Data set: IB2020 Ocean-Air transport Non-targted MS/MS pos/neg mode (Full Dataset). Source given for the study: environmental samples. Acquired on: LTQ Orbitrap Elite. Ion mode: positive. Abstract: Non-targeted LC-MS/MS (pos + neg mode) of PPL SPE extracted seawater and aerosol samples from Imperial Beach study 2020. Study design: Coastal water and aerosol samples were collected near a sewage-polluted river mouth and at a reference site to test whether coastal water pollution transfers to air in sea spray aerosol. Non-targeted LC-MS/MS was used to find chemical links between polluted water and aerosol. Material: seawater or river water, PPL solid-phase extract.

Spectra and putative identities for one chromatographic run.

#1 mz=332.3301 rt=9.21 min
91.054; 5 C7H7+ | 240.267; 12 C16H34N+ | 241.271; 2 | 332.329; 100 C23H42N+ precursor
Best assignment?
[M]+ of C23H42N: Benzyl-dimethyl-tetradecylammonium, CCCCCCCCCCCCCC[N+](C)(C)Cc1ccccc1, or an isomer much like it. Likely class: Benzene and substituted derivatives. (p = 0.97).
Chance of each structure for C23H42N [M]+: Benzyl-dimethyl-tetradecylammonium, CCCCCCCCCCCCCC[N+](C)(C)Cc1ccccc1 (0.97) | none of these (0.03)

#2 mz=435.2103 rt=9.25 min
95.085; 3 | 115.075; 11 C6H11O2+ | 123.116; 3 | 133.101; 2 | 146.981; 16 C2H5NaO4P+ | 203.043; 8 C6H13NaO4P+ | 221.053; 10 C6H15NaO5P+ | 285.241; 2 | 321.142; 100 C12H27NaO6P+ | 332.251; 40 | 365.267; 2 | 389.107; 3 | 407.117; 12 | 412.122; 11 | 430.133; 7
What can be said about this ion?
C18H37NaO8P+; most likely C18H37O8P as [M+Na]+. No structure assigned. Likely class: Organic phosphoric acids and derivatives. (p = 0.90).
Chance of each structure for C18H37O8P [M+Na]+: bis(2-butoxyethyl) 2-(4-oxobutoxy)ethyl phosphate, CCCCOCCOP(=O)(OCCOCCCC)OCCOCCCC=O (0.11) | CCCCOCCOP(=O)(OCCOCCCC)OCCOC(=O)CCC (in silico) (0.08) | CCCCOCCOP(=O)(OCCOCCCC)OCCOC(=O)C(C)C (in silico) (0.03) | none of these (0.78)

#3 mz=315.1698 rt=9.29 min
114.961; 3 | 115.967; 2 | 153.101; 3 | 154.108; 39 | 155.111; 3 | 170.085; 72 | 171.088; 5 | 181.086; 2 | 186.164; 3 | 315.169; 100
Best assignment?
No annotation.

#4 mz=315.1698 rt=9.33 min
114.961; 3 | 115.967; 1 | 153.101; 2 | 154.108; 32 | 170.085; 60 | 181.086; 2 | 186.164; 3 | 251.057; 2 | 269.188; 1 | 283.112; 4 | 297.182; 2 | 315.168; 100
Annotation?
Unassigned.

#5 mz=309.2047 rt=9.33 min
85.028; 15 C4H5O2+ | 115.038; 36 C5H7O3+ | 133.100; 3 | 161.095; 3 | 165.054; 10 C9H9O3+ | 175.111; 9 C12H15O+ | 179.106; 6 C11H15O2+ | 193.121; 18 C12H17O2+ | 197.080; 5 C10H13O4+ | 203.106; 6 | 221.116; 100 C13H17O3+ | 222.119; 6 | 249.184; 8 C16H25O2+ | 253.142; 72 C14H21O4+ | 254.146; 5 | 277.178; 9 C17H25O3+ | 281.210; 2 | 309.205; 17 C18H29O4+ precursor
Which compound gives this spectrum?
The ion is C18H29O4+. (p = 0.99)

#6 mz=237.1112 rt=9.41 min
111.043; 10 C6H7O2+ | 111.080; 4 C7H11O+ | 125.023; 3 | 125.059; 2 | 129.054; 2 | 139.038; 2 | 153.054; 22 C8H9O3+ | 163.038; 3 | 163.111; 3 | 181.048; 40 C9H9O4+ | 181.121; 4 | 191.106; 19 C12H15O2+ | 195.101; 3 | 209.116; 100 C12H17O3+ | 219.100; 11 C13H15O3+ | 237.110; 65 C13H17O4+ precursor
What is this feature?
The ion is C13H17O4+. (p = 0.99)

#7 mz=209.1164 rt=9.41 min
57.070; 1 C4H9+ | 83.048; 1 C5H7O+ | 97.064; 1 C6H9O+ | 107.048; 1 C7H7O+ | 109.028; 1 C6H5O2+ | 111.043; 5 C6H7O2+ | 121.101; 1 C9H13+ | 125.059; 4 C7H9O2+ | 135.043; 1 C8H7O2+ | 135.116; 1 C10H15+ | 145.100; 1 C11H13+ | 149.095; 1 C10H13O+ | 153.054; 12 C8H9O3+ | 163.111; 3 C11H15O+ | 181.121; 8 C11H17O2+ | 191.106; 8 C12H15O2+ | 193.085; 1 C11H13O3+ | 209.116; 100 C12H17O3+ precursor
Best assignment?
The ion is C12H17O3+. (p = 1.00)

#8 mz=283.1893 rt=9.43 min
89.059; 6 | 125.022; 4 | 133.085; 4 | 153.090; 5 C9H13O2+ | 167.142; 2 | 171.064; 10 C8H11O4+ | 181.085; 56 C10H13O3+ | 209.116; 4 | 209.152; 4 | 227.126; 100 C12H19O4+ | 237.146; 6 C14H21O3+ | 283.189; 4 C16H27O4+ precursor
Identity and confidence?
C16H27O4+; most likely C16H26O4 as [M+H]+. No structure assigned. (p = 0.77)

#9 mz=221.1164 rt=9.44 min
57.070; 1 | 137.059; 2 C8H9O2+ | 161.095; 3 C11H13O+ | 165.054; 50 C9H9O3+ | 175.111; 2 C12H15O+ | 179.106; 35 C11H15O2+ | 193.121; 4 C12H17O2+ | 201.032; 1 | 203.106; 8 C13H15O2+ | 211.053; 1 | 215.048; 2 | 221.116; 100 C13H17O3+ precursor
What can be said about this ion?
The ion is C13H17O3+. (p = 1.00)

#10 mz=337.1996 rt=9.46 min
263.163; 33 C16H23O3+ | 291.158; 100 C17H23O4+ | 292.161; 4 | 319.189; 3 | 337.199; 20 C19H29O5+ precursor
What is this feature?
C19H29O5+; most likely C19H28O5 as [M+H]+. No structure assigned. (p = 0.96)

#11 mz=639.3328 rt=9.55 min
104.106; 5 | 125.095; 4 | 175.095; 3 | 184.071; 5 | 197.077; 8 C8H14NaO4+ | 203.127; 6 C10H19O4+ | 211.093; 3 | 213.111; 7 C11H17O4+ | 225.108; 44 C10H18NaO4+ | 226.111; 3 | 415.229; 5 C21H35O8+ | 437.212; 100 C21H34NaO8+ | 438.215; 15 | 443.261; 6 C23H39O8+ | 451.228; 8 C22H36NaO8+ | 465.242; 66 C23H38NaO8+ | 466.247; 10 | 639.329; 91 C31H52NaO12+ precursor
Which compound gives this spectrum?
C31H52NaO12+; most likely C31H52O12 as [M+Na]+. No structure assigned. (p = 0.99)

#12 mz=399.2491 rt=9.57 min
55.054; 5 | 57.069; 15 C4H9+ | 83.085; 18 C6H11+ | 98.983; 10 H4O4P+ | 101.095; 30 C6H13O+ | 124.999; 6 C2H6O4P+ | 142.122; 3 | 143.010; 24 C2H8O5P+ | 199.072; 100 C6H16O5P+ | 200.075; 6 | 243.098; 4 C8H20O6P+ | 299.160; 15 C12H28O6P+
Best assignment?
[M+H]+ of Tri(butoxyethyl)phosphate (C18H39O7P); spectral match. C(C)CCOCCOP(=O)(OCCOCCCC)OCCOCCCC. (Organic acids and derivatives > Organic phosphoric acids and derivatives)

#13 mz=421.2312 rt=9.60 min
146.981; 26 C2H5NaO4P+ | 203.043; 8 C6H13NaO4P+ | 221.053; 13 C6H15NaO5P+ | 321.142; 60 C12H27NaO6P+ | 341.264; 5 C18H38NaO4+ | 365.153; 2 | 421.230; 100 C18H39NaO7P+ precursor
Identity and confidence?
C18H39NaO7P+; most likely C18H39O7P as [M+Na]+. No structure assigned. Likely class: Organic phosphoric acids and derivatives. (p = 0.99).
Chance of each structure for C18H39O7P [M+Na]+: Tri(butoxyethyl)phosphate, CCCCOCCOP(=O)(OCCOCCCC)OCCOCCCC (0.17) | none of these (0.83)

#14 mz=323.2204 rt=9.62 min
85.028; 9 C4H5O2+ | 101.022; 6 C4H5O3+ | 121.100; 2 | 129.054; 12 C6H9O3+ | 133.100; 3 | 161.095; 2 | 165.054; 8 C9H9O3+ | 175.111; 4 C12H15O+ | 179.106; 3 | 193.121; 9 C12H17O2+ | 203.106; 4 | 211.095; 2 | 221.116; 100 C13H17O3+ | 267.158; 46 C15H23O4+ | 277.178; 5 C17H25O3+ | 323.222; 10 C19H31O4+ precursor
Best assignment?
C19H31O4+; most likely C19H30O4 as [M+H]+. No structure assigned. (p = 0.72)

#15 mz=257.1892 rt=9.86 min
123.080; 6 C8H11O+ | 131.085; 2 C10H11+ | 133.100; 2 C10H13+ | 135.116; 13 C10H15+ | 145.100; 2 C11H13+ | 147.116; 2 C11H15+ | 159.116; 2 C12H15+ | 161.132; 6 C12H17+ | 171.116; 5 C13H15+ | 173.131; 17 C13H17+ | 187.111; 2 C13H15O+ | 187.147; 4 C14H19+ | 199.147; 2 C15H19+ | 201.126; 4 C14H17O+ | 215.178; 10 C16H23+ | 229.194; 7 C17H25+ | 239.178; 3 C18H23+ | 257.188; 100 C18H25O+ precursor
Identity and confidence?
The ion is C18H25O+. (p = 1.00)

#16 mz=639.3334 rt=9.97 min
125.095; 3 | 143.069; 3 | 175.095; 2 | 184.072; 5 | 197.077; 8 C8H14NaO4+ | 203.127; 7 C10H19O4+ | 225.108; 15 C10H18NaO4+ | 265.138; 2 | 415.230; 7 C21H35O8+ | 437.212; 100 C21H34NaO8+ | 438.215; 14 | 443.262; 3 | 451.227; 11 C22H36NaO8+ | 465.243; 55 C23H38NaO8+ | 466.247; 9 | 639.328; 56 C31H52NaO12+ precursor
What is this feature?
C31H52NaO12+; most likely C31H52O12 as [M+Na]+. No structure assigned. (p = 1.00)

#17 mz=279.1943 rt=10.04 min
57.069; 2 | 139.038; 2 | 195.101; 47 C11H15O3+ | 223.132; 53 C13H19O3+ | 233.152; 6 C15H21O2+ | 251.163; 62 C15H23O3+ | 279.194; 100 C17H27O3+ precursor
Which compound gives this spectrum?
The ion is C17H27O3+. Likely class: Benzene and substituted derivatives. (p = 1.00)

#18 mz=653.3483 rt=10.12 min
125.095; 3 | 189.111; 4 | 203.127; 6 C10H19O4+ | 211.093; 8 C9H16NaO4+ | 225.109; 17 C10H18NaO4+ | 265.141; 2 | 429.246; 7 C22H37O8+ | 437.212; 4 | 443.261; 4 | 451.228; 100 C22H36NaO8+ | 452.231; 20 | 465.243; 54 C23H38NaO8+ | 466.247; 11 | 479.260; 4 | 653.342; 47 C32H54NaO12+ precursor
Identity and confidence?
C32H54NaO12+; most likely C32H54O12 as [M+Na]+. No structure assigned. (p = 0.98)

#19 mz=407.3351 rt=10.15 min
57.069; 9 C4H9+ | 71.085; 19 C5H11+ | 73.064; 4 C4H9O+ | 83.085; 2 C6H11+ | 85.100; 19 C6H13+ | 89.059; 100 | 97.100; 3 C7H13+ | 99.116; 2 C7H15+ | 107.069; 7 | 111.116; 2 C8H15+ | 117.090; 3 C6H13O2+ | 130.085; 5 | 133.085; 62 | 151.096; 6 C6H15O4+ | 177.111; 9 | 195.122; 4 C8H19O5+ | 239.147; 7 C10H23O6+
What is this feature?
Level 2: Laureth-5 | C22H46O6 | [M+H]+ | CCCCCCCCCCCCOCCOCCOCCOCCOCCO Branching and double-bond position are not determined by this spectrum. Belongs to Organooxygen compounds.

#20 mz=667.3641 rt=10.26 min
125.095; 3 | 203.127; 7 C10H19O4+ | 225.108; 17 C10H18NaO4+ | 437.212; 2 | 443.261; 7 C23H39O8+ | 465.243; 100 C23H38NaO8+ | 466.246; 23 | 479.258; 4 C24H40NaO8+ | 667.361; 33 C33H56NaO12+ precursor
Identity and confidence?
C33H56NaO12+; most likely C33H56O12 as [M+Na]+. No structure assigned. Likely class: Glycerolipids. (p = 0.99).
Chance of each structure for C33H56O12 [M+Na]+: COC(=O)CCCCCCCC(=O)OCC(COC(=O)CCCCCCCC(=O)OC)OC(=O)CCCCCCCC(=O)OC (in silico) (0.20) | none of these (0.80)

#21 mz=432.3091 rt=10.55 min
89.059; 15 | 109.100; 11 C8H13+ | 133.085; 16 | 147.079; 9 C10H11O+ | 149.131; 7 C11H17+ | 163.111; 10 C11H15O+ | 179.142; 27 C12H19O+ | 192.137; 27 C12H18NO+ | 193.121; 9 C12H17O2+ | 223.168; 11 C14H23O2+ | 231.172; 8 C16H23O+ | 285.221; 8 | 290.210; 8 C18H28NO2+ | 303.231; 9 C20H31O2+ | 320.256; 14 C20H34NO2+ | 396.288; 32 C26H38NO2+ | 414.298; 100 C26H40NO3+ | 432.311; 41 C26H42NO4+ precursor
What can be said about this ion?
The ion is C26H42NO4+. (p = 0.99)

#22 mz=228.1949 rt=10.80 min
81.068; 16 | 83.084; 22 | 95.085; 53 C7H11+ | 97.099; 20 | 109.100; 49 C8H13+ | 111.080; 10 C7H11O+ | 119.084; 11 C9H11+ | 123.116; 9 C9H15+ | 133.100; 20 C10H13+ | 137.095; 9 | 147.116; 12 C11H15+ | 149.132; 9 C11H17+ | 151.147; 15 C11H19+ | 175.147; 100 C13H19+ | 193.158; 49 C13H21O+ | 210.184; 85 C13H24NO+ | 211.168; 18 C13H23O2+ | 228.196; 47 C13H26NO2+ precursor
Best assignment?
The ion is C13H26NO2+. Likely class: Fatty Acyls. (p = 1.00)

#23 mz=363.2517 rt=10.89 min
57.069; 20 C4H9+ | 81.069; 2 | 83.085; 3 | 89.059; 8 | 95.085; 3 | 97.101; 2 | 105.069; 2 | 107.085; 4 | 109.100; 4 C8H13+ | 121.100; 3 | 133.085; 3 | 149.022; 100 C8H5O3+ | 149.131; 3 | 163.110; 2 | 167.033; 4 C8H7O4+ | 281.153; 2 | 345.314; 3 | 348.051; 3
Annotation?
C22H35O4+; most likely C22H34O4 as [M+H]+. No structure assigned. Likely class: Benzene and substituted derivatives. (p = 0.92).
Chance of each structure for C22H34O4 [M+H]+: Diisoheptyl phthalate, CC(C)CCCCOC(=O)c1ccccc1C(=O)OCCCCC(C)C (0.20) | Diheptyl phthalate, CCCCCCCOC(=O)c1ccccc1C(=O)OCCCCCCC (0.20) | bis(2,4-dimethylpentan-3-yl) benzene-1,2-dicarboxylate, CC(C)C(OC(=O)c1ccccc1C(=O)OC(C(C)C)C(C)C)C(C)C (0.05) | none of these (0.55)

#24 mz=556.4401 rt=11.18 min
57.069; 8 C4H9+ | 71.085; 15 C5H11+ | 73.064; 6 C4H9O+ | 85.100; 17 C6H13+ | 87.043; 7 C4H7O2+ | 89.059; 100 C4H9O2+ | 97.100; 4 | 99.116; 3 | 107.070; 6 C4H11O3+ | 111.116; 3 | 113.132; 3 | 117.090; 7 C6H13O2+ | 130.086; 7 | 133.085; 96 C6H13O3+ | 169.194; 3 | 177.111; 23 C8H17O4+ | 257.246; 4 | 371.226; 2
Best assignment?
The ion is C28H62NO9+. Likely class: Organooxygen compounds. (p = 1.00)

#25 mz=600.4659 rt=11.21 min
57.069; 8 C4H9+ | 67.054; 9 C5H7+ | 71.085; 16 C5H11+ | 85.101; 17 C6H13+ | 87.043; 8 C4H7O2+ | 89.059; 100 C4H9O2+ | 95.085; 33 C7H11+ | 113.059; 9 C6H9O2+ | 117.090; 9 C6H13O2+ | 131.069; 13 C6H11O3+ | 133.085; 90 C6H13O3+ | 141.090; 8 C8H13O2+ | 159.101; 17 C8H15O3+ | 177.111; 21 C8H17O4+ | 239.236; 8 C16H31O+ | 327.178; 64 C17H27O6+ | 425.323; 46 | 453.354; 57 C27H49O5+
What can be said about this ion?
[M+NH4]+ of C30H62O10: Polidocanol, CCCCCCCCCCCCOCCOCCOCCOCCOCCOCCOCCOCCOCCO, or an isomer much like it. (p = 0.94).
Chance of each structure for C30H62O10 [M+NH4]+: Polidocanol, CCCCCCCCCCCCOCCOCCOCCOCCOCCOCCOCCOCCOCCO (0.49) | none of these (0.51)

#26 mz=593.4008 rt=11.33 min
85.101; 1 C6H13+ | 211.093; 2 C9H16NaO4+ | 281.171; 2 C14H26NaO4+ | 313.235; 2 C18H33O4+ | 327.075; 5 | 334.240; 1 | 335.215; 2 | 337.161; 1 C16H26NaO6+ | 383.313; 1 C23H43O4+ | 405.225; 1 | 421.219; 1 | 453.215; 2 | 467.229; 2 | 481.274; 10 C24H42NaO8+ | 482.276; 1 | 505.353; 1 | 533.250; 1 | 593.398; 100 C32H58NaO8+ precursor
What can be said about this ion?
C32H58NaO8+; most likely C32H58O8 as [M+Na]+. No structure assigned. Likely class: Fatty Acyls. (p = 0.91)

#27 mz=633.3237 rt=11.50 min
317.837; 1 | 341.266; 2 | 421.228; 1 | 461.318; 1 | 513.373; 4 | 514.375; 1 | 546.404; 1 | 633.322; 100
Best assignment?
Unassigned.

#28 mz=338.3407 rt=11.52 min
69.069; 13 | 81.069; 14 C6H9+ | 83.085; 28 C6H11+ | 95.085; 21 C7H11+ | 97.100; 36 C7H13+ | 100.075; 12 C5H10NO+ | 109.100; 18 C8H13+ | 111.116; 25 C8H15+ | 114.091; 21 C6H12NO+ | 121.100; 15 C9H13+ | 128.106; 19 C7H14NO+ | 135.116; 22 C10H15+ | 142.122; 14 C8H16NO+ | 149.132; 20 C11H17+ | 163.147; 14 C12H19+ | 303.303; 46 C22H39+ | 321.313; 42 C22H41O+ | 338.340; 100 C22H44NO+ precursor
Annotation?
FA 22:1 amide, C22H43NO, [M+H]+ (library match). Double-bond position and branching are not determined. Belongs to fatty acid amide.

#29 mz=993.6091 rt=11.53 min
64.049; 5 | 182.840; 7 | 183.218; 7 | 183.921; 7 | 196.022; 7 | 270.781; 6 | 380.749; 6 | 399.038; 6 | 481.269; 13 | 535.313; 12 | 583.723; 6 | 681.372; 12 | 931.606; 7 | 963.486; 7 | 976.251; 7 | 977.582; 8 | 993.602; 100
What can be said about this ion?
Unknown.
